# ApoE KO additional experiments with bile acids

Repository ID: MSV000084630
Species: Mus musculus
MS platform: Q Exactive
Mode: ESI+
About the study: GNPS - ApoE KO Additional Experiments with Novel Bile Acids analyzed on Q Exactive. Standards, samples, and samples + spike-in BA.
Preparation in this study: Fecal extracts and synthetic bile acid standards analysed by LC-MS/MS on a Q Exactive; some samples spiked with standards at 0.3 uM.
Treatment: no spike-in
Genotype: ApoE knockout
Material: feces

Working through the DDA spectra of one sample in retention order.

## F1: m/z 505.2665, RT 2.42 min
70.066 <1.00> C4H8N+
86.097 <0.25> C5H12N+
120.081 <0.09> C8H10N+
136.076 <0.02>
199.181 <0.07> C11H23N2O+
227.175 <0.03>
229.155 <0.38> C11H21N2O3+
249.124 <0.02>
263.139 <0.04>
279.134 <0.74> C14H19N2O4+
Ion C25H37N4O7+, likely [M+H]+ of C25H36N4O7; structure open.

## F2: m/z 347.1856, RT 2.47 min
121.065 <0.03> C8H9O+
145.065 <0.14> C10H9O+
159.081 <0.03> C11H11O+
163.075 <0.20> C10H11O2+
177.091 <0.04> C11H13O2+
225.128 <0.03> C16H17O+
265.159 <0.02> C19H21O+ (loss of CH6O4)
283.170 <0.03> C19H23O2+ (loss of CH2O2 + H2O)
329.176 <0.11> C20H25O4+ (loss of H2O)
347.186 <1.00> C20H27O5+ precursor
Formula only (level 4): ion C20H27O5+; adduct uncertain.

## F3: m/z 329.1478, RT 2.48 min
70.066 <0.06> C4H8N+
86.097 <0.33> C5H12N+
110.072 <0.09>
130.087 <0.06> C6H12NO2+
132.042 <0.13> C6H7NNaO+
156.077 <0.15>
191.055 <0.12> C8H10NNaO3+•
265.158 <0.06>
311.200 <0.07>
329.146 <1.00> C16H22N2NaO4+ precursor
The ion is C16H22N2NaO4+. This ion alone may not settle the call.

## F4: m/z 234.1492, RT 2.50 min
105.070 <0.05> C8H9+
148.076 <0.03>
173.083 <0.02>
176.107 <0.03>
186.092 <0.02>
188.107 <0.06> C12H14NO+ (loss of C2H6O)
192.138 <0.04>
201.115 <0.62> C13H15NO+•
216.139 <1.00> C14H18NO+ (loss of H2O)
234.149 <0.27> C14H20NO2+ precursor
The ion is C14H20NO2+.

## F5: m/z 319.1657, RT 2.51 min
124.076 <0.18> C7H10NO+
150.092 <0.14> C9H12NO+
178.086 <0.11> C10H12NO2+
195.089 <0.16> C10H13NO3+•
246.136 <0.12> C14H18N2O2+•
247.144 <0.08> C14H19N2O2+ (loss of C3H4O2)
257.165 <0.56> C16H21N2O+ (loss of CH2O3)
283.144 <0.17> C17H19N2O2+ (loss of 2 H2O)
301.155 <0.68> C17H21N2O3+ (loss of H2O)
319.166 <1.00> C17H23N2O4+ precursor
Ion C17H23N2O4+, likely [M+H]+ of C17H22N2O4; structure open.

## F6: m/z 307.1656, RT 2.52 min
124.076 <0.04>
126.092 <0.04> C7H12NO+
136.076 <0.12> C8H10NO+
138.091 <0.29> C8H12NO+
152.071 <0.16> C8H10NO2+
164.071 <1.00> C9H10NO2+
170.081 <0.04>
182.081 <0.24> C9H12NO3+
289.154 <0.04>
The ion is C16H23N2O4+.

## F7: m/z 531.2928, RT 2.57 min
70.066 <0.14> C4H8N+
72.082 <1.00> C4H10N+
86.097 <0.26> C5H12N+
130.065 <0.22> C9H8N+
159.092 <0.14> C10H11N2+
269.140 <0.30>
270.124 <0.28> C15H16N3O2+
287.151 <0.25>
297.135 <0.27>
315.145 <0.18> C16H19N4O3+
Ion C26H39N6O6+, likely [M+H]+ of C26H38N6O6; structure open. Likely class: Polypeptides.
Chance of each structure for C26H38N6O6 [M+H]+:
- CC(C)C(NC(=O)C(NC(=O)C(Cc1c[nH]c2ccccc12)NC(=O)C(N)CCC(N)=O)C(C)C)C(=O)O (in silico) (21%)
- other (79%)

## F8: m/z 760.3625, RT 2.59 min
70.066 <0.16> C4H8N+
72.082 <0.29> C4H10N+
84.045 <0.36> C4H6NO+
86.097 <0.20> C5H12N+
101.072 <1.00> C4H9N2O+
159.092 <0.32> C10H11N2+
230.077 <0.29> C8H12N3O5+
258.160 <0.14> C15H20N3O+
358.136 <0.71>
544.215 <0.20> C24H30N7O8+
Ion C34H50N9O11+, likely [M+H]+ of C34H49N9O11; structure open. Likely class: Polypeptides.
Chance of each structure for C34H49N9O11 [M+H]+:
- CC(C)C(NC(=O)C(NC(=O)C(Cc1c[nH]c2ccccc12)NC(=O)C(CCC(N)=O)NC(=O)C(CC(=O)O)NC(=O)C(N)CC(N)=O)C(C)C)C(=O)O (in silico) (20%)
- other (80%)

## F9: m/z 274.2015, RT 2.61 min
57.071 <0.08> C4H9+
71.086 <0.10> C5H11+
74.061 <0.02>
84.045 <0.05> C4H6NO+
102.055 <0.27> C4H8NO2+
116.071 <0.45> C5H10NO2+
162.076 <0.10> C6H12NO4+
214.180 <0.74> C12H24NO2+ (loss of C2H4O2)
274.202 <1.00> C14H28NO4+ precursor
The ion is C14H28NO4+. Likely class: Carboxylic acids and derivatives.

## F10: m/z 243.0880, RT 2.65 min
172.087 <0.14> C10H10N3+ (loss of C2HNO2)
174.103 <0.01>
190.097 <0.01>
198.066 <0.01> C11H8N3O+ (loss of CH3NO)
200.082 <0.02> C11H10N3O+ (loss of HNCO)
216.077 <0.14> C11H10N3O2+ (loss of HCN)
218.093 <0.02>
243.088 <1.00> C12H11N4O2+ precursor
C12H10N4O2, seen as [M+H]+. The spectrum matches lumichrome, Cc1cc2nc3nc(O)nc(O)c3nc2cc1C (MSI level 2). Compound class: Organoheterocyclic compounds > Pteridines and derivatives.

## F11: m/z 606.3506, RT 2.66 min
70.066 <1.00> C4H8N+
86.097 <0.19> C5H12N+
101.072 <0.03>
136.076 <0.07> C8H10NO+
183.149 <0.03>
187.144 <0.51> C9H19N2O2+
215.139 <0.30> C10H19N2O3+
229.155 <0.25> C11H21N2O3+
279.134 <0.93> C14H19N2O4+
392.218 <0.09> C20H30N3O5+
Ion C30H48N5O8+, likely [M+H]+ of C30H47N5O8; structure open. Likely class: Polypeptides.

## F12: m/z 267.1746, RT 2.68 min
95.086 <0.08> C7H11+
143.086 <0.07> C11H11+
173.096 <0.23> C12H13O+ (loss of C7H10)
187.112 <0.15> C13H15O+ (loss of C6H8)
197.096 <0.12> C14H13O+ (loss of C5H10)
210.140 <0.06> C16H18+•
211.112 <0.23> C15H15O+ (loss of C4H8)
225.127 <0.10> C16H17O+ (loss of C3H6)
238.171 <0.06> C18H22+•
267.174 <1.00> C19H23O+ precursor
The ion is C19H23O+.

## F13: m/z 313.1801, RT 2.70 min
95.086 <0.06> C7H11+
143.086 <0.06> C11H11+
145.101 <0.07> C11H13+
173.096 <0.55> C12H13O+
187.112 <0.07> C13H15O+
197.096 <0.08> C14H13O+
211.112 <0.19> C15H15O+
249.164 <0.09> C19H21+ (loss of CH2O2 + H2O)
267.174 <1.00> C19H23O+ (loss of CH2O2)
313.179 <0.12> C20H25O3+ precursor
The ion is C20H25O3+.

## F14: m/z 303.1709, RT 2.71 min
124.076 <0.22> C7H10NO+
138.091 <0.04>
180.102 <1.00> C10H14NO2+
229.134 <0.11> C14H17N2O+ (loss of C3H6O2)
257.129 <0.59> C15H17N2O2+ (loss of C2H6O)
259.144 <0.02>
285.124 <0.06>
303.169 <0.06> C17H23N2O3+ precursor
Ion formula probably C17H23N2O3+.

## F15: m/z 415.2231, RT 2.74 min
72.081 <0.73> C4H10N+
86.097 <0.44> C5H12N+
107.050 <0.22> C7H7O+
137.060 <0.38> C8H9O2+
179.070 <0.10> C10H11O3+
220.133 <1.00> C13H18NO2+
237.160 <0.67> C13H21N2O2+
250.144 <0.80> C14H20NO3+
267.170 <0.60> C14H23N2O3+
415.223 <0.51> C23H31N2O5+ precursor
Ion C23H31N2O5+, likely [M+H]+ of C23H30N2O5; structure open. Likely class: Phenols.
Chance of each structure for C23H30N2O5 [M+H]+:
- COc1cc(CCC(=O)NCCCCNC(=O)CCc2ccc(O)cc2)ccc1O (in silico) (21%)
- other (79%)

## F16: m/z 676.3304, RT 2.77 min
70.066 <1.00> C4H8N+
84.045 <0.09> C4H6NO+
86.097 <0.15> C5H12N+
120.081 <0.17> C8H10N+
217.134 <0.65> C13H17N2O+
226.083 <0.17> C9H12N3O4+
244.093 <0.29> C9H14N3O5+
245.129 <0.24> C14H17N2O2+
302.150 <0.10> C16H20N3O3+
433.245 <0.42>
Ion C31H46N7O10+, likely [M+H]+ of C31H45N7O10; structure open. Likely class: Polypeptides.

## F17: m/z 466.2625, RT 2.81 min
126.022 <1.00> C2H8NO3S+
159.117 <0.12> C12H15+
161.132 <0.11> C12H17+
281.226 <0.19>
295.242 <0.09> C22H31+
305.226 <0.15> C23H29+
323.237 <0.29> C23H31O+
341.247 <0.10> C23H33O2+
448.252 <0.12> C25H38NO4S+ (loss of H2O)
466.262 <0.13> C25H40NO5S+ precursor
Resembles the [M+H-2H2O]+ spectrum of taurohyocholic acid (CC(CCC(=O)NCCS(=O)(=O)O)C1CCC2C3C(O)C(O)C4CC(O)CCC4(C)C3CCC12C, m/z 480.2778); the precursor differs by -CH2. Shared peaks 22, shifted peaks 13. That gives C25H40NO5S+. The formula is firmer than the structure.

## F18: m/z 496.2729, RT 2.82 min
126.022 <1.00> C2H8NO3S+
133.101 <0.13> C10H13+
208.064 <0.24> C7H14NO4S+
211.148 <0.13> C16H19+
225.164 <0.13> C17H21+
229.159 <0.18> C16H21O+
243.174 <0.20> C17H23O+
335.237 <0.39> C24H31O+
353.247 <0.51> C24H33O2+
478.263 <0.40> C26H40NO5S+ (loss of H2O)
The ion is C26H42NO6S+. Likely class: Steroids and steroid derivatives.

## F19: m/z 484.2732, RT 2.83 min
126.022 <1.00> C2H8NO3S+
159.117 <0.10> C12H15+
199.148 <0.06> C15H19+
281.227 <0.11>
305.226 <0.08> C23H29+
323.237 <0.27> C23H31O+
341.248 <0.16> C23H33O2+
359.161 <0.07>
448.252 <0.09> C25H38NO4S+ (loss of 2 H2O)
466.262 <0.28> C25H40NO5S+ (loss of H2O)
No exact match. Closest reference: taurohyocholic acid, CC(CCC(=O)NCCS(=O)(=O)O)C1CCC2C3C(O)C(O)C4CC(O)CCC4(C)C3CCC12C ([M+H-H2O]+ 498.2884), shifted by -14.0157 (-CH2). (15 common, 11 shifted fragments) That gives C25H42NO6S+. The link is tentative.

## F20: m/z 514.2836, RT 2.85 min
126.022 <0.92> C2H8NO3S+
208.064 <0.34> C7H14NO4S+
227.143 <0.24> C16H19O+
235.148 <0.24> C18H19+
253.159 <0.21> C18H21O+
317.226 <0.34> C24H29+
335.237 <1.00> C24H31O+
353.247 <0.28> C24H33O2+
460.252 <0.29> C26H38NO4S+ (loss of 3 H2O)
478.262 <0.35> C26H40NO5S+ (loss of 2 H2O)
The ion is C26H44NO7S+.

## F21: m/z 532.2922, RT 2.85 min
126.022 <1.00> C2H8NO3S+
208.064 <0.41> C7H14NO4S+
211.148 <0.14> C16H19+
335.237 <0.57> C24H31O+
336.240 <0.44>
353.248 <0.31> C24H33O2+
460.252 <0.14> C26H38NO4S+ (loss of H8O4)
461.255 <0.28>
478.263 <0.23> C26H40NO5S+ (loss of 3 H2O)
479.266 <0.38>
Ion C26H46NO8S+, likely [M+H]+ of C26H45NO8S; structure open. Likely class: Steroids and steroid derivatives.

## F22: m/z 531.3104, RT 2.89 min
126.022 <0.42> C2H8NO3S+
208.064 <0.22> C7H14NO4S+
227.143 <0.21> C16H19O+
235.148 <0.17>
253.159 <0.19>
317.226 <0.31>
335.237 <1.00>
353.248 <0.15>
460.252 <0.54> C26H38NO4S+ (loss of H9NO3)
478.263 <0.76> C26H40NO5S+ (loss of 2 H2O + NH3)
Ion C26H47N2O7S+, likely [M+NH4]+ of C26H43NO7S; structure open. Likely class: Steroids and steroid derivatives.
Chance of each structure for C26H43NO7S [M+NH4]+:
- 7-oxo-taurodeoxycholate, CC(CCC(=O)NCCS(=O)(=O)O)C1CCC2C3C(=O)CC4CC(O)CCC4(C)C3CC(O)C12C (44%)
- other (56%)

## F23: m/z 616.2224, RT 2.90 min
70.066 <0.02>
86.097 <0.07> C5H12N+
148.004 <1.00>
375.230 <0.09>
393.240 <0.73>
411.251 <0.93> C24H36NaO4+
482.234 <0.05>
500.244 <0.09>
518.255 <0.18> C26H41NNaO6S+ (loss of H2O4S)
536.266 <0.74> C26H43NNaO7S+ (loss of SO3)
Ion C26H43NNaO10S2+, likely [M+Na]+ of C26H43NO10S2; structure open. Likely class: Steroids and steroid derivatives.
Chance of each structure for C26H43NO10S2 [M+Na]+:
- CC(CCC(=O)NCCS(=O)(=O)O)C1CCC2C3C(=O)CC4CC(OS(=O)(=O)O)CCC4(C)C3CC(O)C12C (in silico) (7%)
- CC(CCC(=O)NCCS(=O)(=O)O)C1CCC2C3C(OS(=O)(=O)O)CC4CC(=O)CCC4(C)C3CC(O)C12C (in silico) (4%)
- other (89%)

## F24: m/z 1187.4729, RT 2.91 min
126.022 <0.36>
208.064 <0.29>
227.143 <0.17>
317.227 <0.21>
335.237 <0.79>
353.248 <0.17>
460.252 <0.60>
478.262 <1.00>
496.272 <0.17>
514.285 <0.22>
No confident match or formula.

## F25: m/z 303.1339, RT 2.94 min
124.076 <0.03>
180.102 <0.13> C10H14NO2+
212.107 <0.03>
214.123 <0.02>
229.133 <0.18> C14H17N2O+ (loss of C2H2O3)
243.113 <0.06> C14H15N2O2+ (loss of C2H4O2)
257.128 <1.00> C15H17N2O2+ (loss of CH2O2)
259.144 <0.04>
285.123 <0.23> C16H17N2O3+ (loss of H2O)
303.134 <0.19> C16H19N2O4+ precursor
Ion C16H19N2O4+, likely [M+H]+ of C16H18N2O4; structure open.
Chance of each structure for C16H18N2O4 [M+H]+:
- C=CC1=C(C)C(=CC2=C(C)C(CCC(=O)O)C(=O)N2)NC1=O (17%)
- other (83%)

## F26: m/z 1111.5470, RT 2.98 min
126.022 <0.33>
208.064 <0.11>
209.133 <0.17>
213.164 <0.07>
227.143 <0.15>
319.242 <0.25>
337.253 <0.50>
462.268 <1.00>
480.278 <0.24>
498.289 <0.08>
Unassigned.

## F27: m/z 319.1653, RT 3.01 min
124.076 <0.06> C7H10NO+
148.076 <0.99> C9H10NO+
149.084 <0.03>
166.086 <1.00> C9H12NO2+
176.071 <0.04> C10H10NO2+
194.081 <0.62> C10H12NO3+
231.149 <0.04>
273.160 <0.30> C16H21N2O2+ (loss of CH2O2)
301.155 <0.17> C17H21N2O3+ (loss of H2O)
319.164 <0.04> C17H23N2O4+ precursor
Ion C17H23N2O4+, likely [M+H]+ of C17H22N2O4; structure open.

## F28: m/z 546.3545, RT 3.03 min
70.066 <0.04>
86.097 <0.04>
95.061 <0.03>
110.072 <0.92> C5H8N3+
156.077 <1.00> C6H10N3O2+
159.092 <0.02>
263.139 <0.03>
510.333 <0.05> C30H44N3O4+ (loss of 2 H2O)
528.344 <0.05> C30H46N3O5+ (loss of H2O)
546.355 <0.38> C30H48N3O6+ precursor
Ion C30H48N3O6+, likely [M+H]+ of C30H47N3O6; structure open. Likely class: Steroids and steroid derivatives.
Chance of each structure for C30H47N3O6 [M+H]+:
- His-CA, CC(CCC(=O)NC(Cc1cnc[nH]1)C(=O)O)C1CCC2C3C(O)CC4CC(O)CCC4(C)C3CC(O)C12C (14%)
- His-bMCA, CC(CCC(=O)NC(Cc1cnc[nH]1)C(=O)O)C1CCC2C3C(O)C(O)C4CC(O)CCC4(C)C3CCC12C (in silico) (8%)
- other (78%)

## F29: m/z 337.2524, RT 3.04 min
81.071 <0.08> C6H9+
95.086 <0.07> C7H11+
107.086 <0.11> C8H11+
124.076 <0.09>
171.117 <0.08> C13H15+
183.117 <0.07> C14H15+
209.133 <0.93> C16H17+
227.143 <0.44> C16H19O+
319.243 <0.53> C24H31+ (loss of H2O)
337.253 <1.00> C24H33O+ precursor
Ion formula probably C24H33O+. Possibly formed in the source.

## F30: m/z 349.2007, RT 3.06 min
147.081 <0.33> C10H11O+
180.102 <0.15>
224.092 <0.63>
267.174 <0.28> C19H23O+ (loss of CH6O4)
285.185 <0.29> C19H25O2+ (loss of CH2O2 + H2O)
289.180 <0.14> C18H25O3+ (loss of C2H4O2)
303.195 <0.16> C19H27O3+ (loss of CH2O2)
313.180 <0.27> C20H25O3+ (loss of 2 H2O)
331.191 <1.00> C20H27O4+ (loss of H2O)
349.201 <0.88> C20H29O5+ precursor
Ion C20H29O5+, likely [M+H]+ of C20H28O5; structure open.

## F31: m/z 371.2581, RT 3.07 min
81.071 <0.14> C6H9+
95.086 <0.19> C7H11+
145.101 <0.14> C11H13+
157.101 <0.21> C12H13+
159.117 <0.20> C12H15+
211.148 <0.28> C16H19+
252.187 <0.20> C19H24+•
335.237 <0.32> C24H31O+ (loss of 2 H2O)
353.248 <1.00> C24H33O2+ (loss of H2O)
371.258 <0.89> C24H35O3+ precursor
The ion is C24H35O3+. Likely class: Steroids and steroid derivatives.

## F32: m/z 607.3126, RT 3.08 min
86.097 <0.04>
330.158 <0.04>
331.165 <0.11> C18H23N2O4+
358.153 <0.15> C19H22N2O5+•
359.160 <1.00> C19H23N2O5+
464.218 <0.10> C26H30N3O5+
465.226 <0.05>
482.229 <0.14> C26H32N3O6+
483.237 <0.06>
589.303 <0.04>
Ion C33H43N4O7+, likely [M+H]+ of C33H42N4O7; structure open. Likely class: Tetrapyrroles and derivatives.

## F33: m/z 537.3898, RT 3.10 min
84.081 <1.00> C5H10N+
95.086 <0.04>
129.102 <0.73> C6H13N2O+
130.086 <0.54> C6H12NO2+
147.113 <0.42> C6H15N2O2+
337.252 <0.05>
483.360 <0.04>
501.369 <0.16> C30H49N2O4+ (loss of 2 H2O)
519.380 <0.14> C30H51N2O5+ (loss of H2O)
537.390 <0.65> C30H53N2O6+ precursor
Ion C30H53N2O6+, likely [M+H]+ of C30H52N2O6; structure open.
Chance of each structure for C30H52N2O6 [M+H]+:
- Lys-bMCA, CC(CCC(=O)NC(CCCCN)C(=O)O)C1CCC2C3C(O)C(O)C4CC(O)CCC4(C)C3CCC12C (in silico) (7%)
- Lys-CA, CC(CCC(=O)NC(CCCCN)C(=O)O)C1CCC2C3C(O)CC4CC(O)CCC4(C)C3CC(O)C12C (5%)
- other (88%)

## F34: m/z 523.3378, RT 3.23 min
87.056 <0.29> C3H7N2O+
88.040 <0.17> C3H6NO2+
133.061 <1.00> C4H9N2O3+
161.133 <0.06> C12H17+
319.242 <0.09>
337.253 <0.17>
452.280 <0.10> C28H38NO4+ (loss of H9NO3)
469.306 <0.06> C28H41N2O4+ (loss of 3 H2O)
470.290 <0.10> C28H40NO5+ (loss of 2 H2O + NH3)
487.317 <0.14> C28H43N2O5+ (loss of 2 H2O)
Ion C28H47N2O7+, likely [M+H]+ of C28H46N2O7; structure open. Likely class: Steroids and steroid derivatives.

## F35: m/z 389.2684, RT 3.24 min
95.086 <0.29> C7H11+
107.086 <0.27> C8H11+
133.101 <0.35> C10H13+
147.117 <0.28> C11H15+
159.117 <0.42> C12H15+
179.107 <0.48> C11H15O2+
335.237 <0.32> C24H31O+ (loss of 3 H2O)
353.247 <1.00> C24H33O2+ (loss of 2 H2O)
371.258 <0.64> C24H35O3+ (loss of H2O)
389.269 <0.48> C24H37O4+ precursor
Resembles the [M+H-H2O]+ spectrum of a known compound (CC(C(O)CC(=O)O)C1CCC2C3C(O)CC4CC(O)CCC4(C)C3CCC12C, m/z 391.2843); the precursor differs by -H2. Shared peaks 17, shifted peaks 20. Ion formula C24H37O4+. The link is tentative.

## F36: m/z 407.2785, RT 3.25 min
105.070 <0.28> C8H9+
133.101 <0.42> C10H13+
159.117 <0.46> C12H15+
167.107 <0.47> C10H15O2+
169.086 <0.30> C9H13O3+
179.107 <1.00> C11H15O2+
201.164 <0.33> C15H21+
353.247 <0.75> C24H33O2+ (loss of 3 H2O)
371.258 <0.45> C24H35O3+ (loss of 2 H2O)
389.268 <0.88> C24H37O4+ (loss of H2O)
Ion C24H39O5+, likely [M+H]+ of C24H38O5; structure open. Likely class: Steroids and steroid derivatives.

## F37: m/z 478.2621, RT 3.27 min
106.050 <0.26> C3H8NO3+
126.022 <1.00> C2H8NO3S+
159.117 <0.14> C12H15+
208.064 <0.37> C7H14NO4S+
227.143 <0.14> C16H19O+
317.227 <0.20> C24H29+
335.237 <0.81> C24H31O+
353.248 <0.45> C24H33O2+
460.252 <0.31> C26H38NO4S+ (loss of H2O)
478.262 <0.53> C26H40NO5S+ precursor
The ion is C26H40NO5S+. Likely class: Steroids and steroid derivatives.

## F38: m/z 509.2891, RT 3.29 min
60.082 <0.14> C3H10N+
85.029 <0.65> C4H5O2+
95.086 <0.11> C7H11+
126.022 <0.39> C2H8NO3S+
144.102 <0.19> C7H14NO2+
180.102 <0.21> C10H14NO2+
259.190 <0.25> C14H27O4+
330.174 <0.12> C16H28NO4S+
384.275 <0.47> C21H38NO5+
509.289 <1.00> C23H45N2O8S+ precursor
Ion C23H45N2O8S+, likely [M+H]+ of C23H44N2O8S; structure open.
Chance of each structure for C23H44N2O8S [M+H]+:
- C[N+](C)(C)CC(CC(=O)[O-])OC(=O)CCCCCCCCCCCCC(=O)NCCS(=O)(=O)O (in silico) (22%)
- other (78%)
